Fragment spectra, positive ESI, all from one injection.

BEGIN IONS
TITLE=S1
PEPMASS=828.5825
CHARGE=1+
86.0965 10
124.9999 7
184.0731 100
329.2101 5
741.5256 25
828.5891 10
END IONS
No confident match or formula. tR 562 s.

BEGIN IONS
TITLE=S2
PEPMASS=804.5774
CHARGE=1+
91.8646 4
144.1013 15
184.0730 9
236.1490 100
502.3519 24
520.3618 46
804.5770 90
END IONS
Level 3: DGTS 40:10 | C50H77NO7 | [M+H]+. Sum composition; the individual chains are not resolved. tR 564 s.

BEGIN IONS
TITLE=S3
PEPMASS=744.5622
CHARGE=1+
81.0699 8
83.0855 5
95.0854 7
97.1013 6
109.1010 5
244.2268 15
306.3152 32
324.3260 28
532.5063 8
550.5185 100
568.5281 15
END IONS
Ion C41H78NO10+, likely [M+H]+ of C41H77NO10; structure open. Likely class: Sphingolipids. tR 570 s.
Structure candidates for C41H77NO10 [M+H]+, most likely first: CCCCCCCCCCCCC(O)C(=O)NC(COC1OC(C(=O)O)C(O)C(O)C1O)C(O)CCCCCCCCCC1CC1CCCCCC, p=50%; not listed, p=50%

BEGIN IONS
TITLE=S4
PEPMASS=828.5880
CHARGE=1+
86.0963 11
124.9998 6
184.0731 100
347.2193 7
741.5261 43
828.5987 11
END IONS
Unassigned. tR 562 s.

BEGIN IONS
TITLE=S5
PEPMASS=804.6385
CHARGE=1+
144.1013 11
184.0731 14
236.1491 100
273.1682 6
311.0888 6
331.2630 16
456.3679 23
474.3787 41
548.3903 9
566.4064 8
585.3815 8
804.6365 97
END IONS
No annotation. tR 640 s.

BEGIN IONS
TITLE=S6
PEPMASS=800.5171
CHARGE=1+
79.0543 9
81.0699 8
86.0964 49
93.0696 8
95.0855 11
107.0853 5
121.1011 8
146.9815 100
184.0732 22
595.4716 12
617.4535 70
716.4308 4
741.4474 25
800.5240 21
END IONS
Ion C44H76NNaO8P+, likely [M+Na]+ of C44H76NO8P; structure open. Likely class: Glycerophospholipids. tR 553 s.

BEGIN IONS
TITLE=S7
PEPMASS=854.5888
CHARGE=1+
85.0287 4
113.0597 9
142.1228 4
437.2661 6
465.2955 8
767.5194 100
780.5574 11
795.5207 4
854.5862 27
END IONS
Best ion formula, uncertain: C52H81NNaO7+. tR 614 s.

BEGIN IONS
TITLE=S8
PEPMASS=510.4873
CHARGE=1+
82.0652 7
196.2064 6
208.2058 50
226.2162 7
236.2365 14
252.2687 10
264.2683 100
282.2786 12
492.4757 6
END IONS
Level 3: Cer 32:1;O2 | C32H63NO3 | [M+H]+. tR 642 s.

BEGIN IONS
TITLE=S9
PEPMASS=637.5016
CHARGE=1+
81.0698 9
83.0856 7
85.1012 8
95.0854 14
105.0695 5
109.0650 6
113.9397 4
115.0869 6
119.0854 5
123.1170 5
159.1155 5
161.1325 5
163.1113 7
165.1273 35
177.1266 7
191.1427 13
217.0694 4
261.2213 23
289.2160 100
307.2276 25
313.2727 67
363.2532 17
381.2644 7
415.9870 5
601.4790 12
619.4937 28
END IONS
Best ion formula, uncertain: C38H69O7+. tR 620 s.

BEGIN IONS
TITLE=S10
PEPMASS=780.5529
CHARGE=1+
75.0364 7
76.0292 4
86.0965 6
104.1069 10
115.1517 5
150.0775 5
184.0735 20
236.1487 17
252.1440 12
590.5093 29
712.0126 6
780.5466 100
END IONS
Fragments are those of a phosphatidylcholine. Mass fits PC 36:5, C44H78NO8P, as [M+H]+. Sum composition; the individual chains are not resolved. tR 588 s.

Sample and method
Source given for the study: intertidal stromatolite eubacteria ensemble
Acquired on: Q Exactive
Preparation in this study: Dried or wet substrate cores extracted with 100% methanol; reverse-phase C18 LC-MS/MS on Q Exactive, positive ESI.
This injection: material: stromatolite substrate core; method: C18 reverse phase, positive ESI, Q Exactive; extract: methanol (100%); core depth: middle; setting: Middle of pool; time: day 1
Study: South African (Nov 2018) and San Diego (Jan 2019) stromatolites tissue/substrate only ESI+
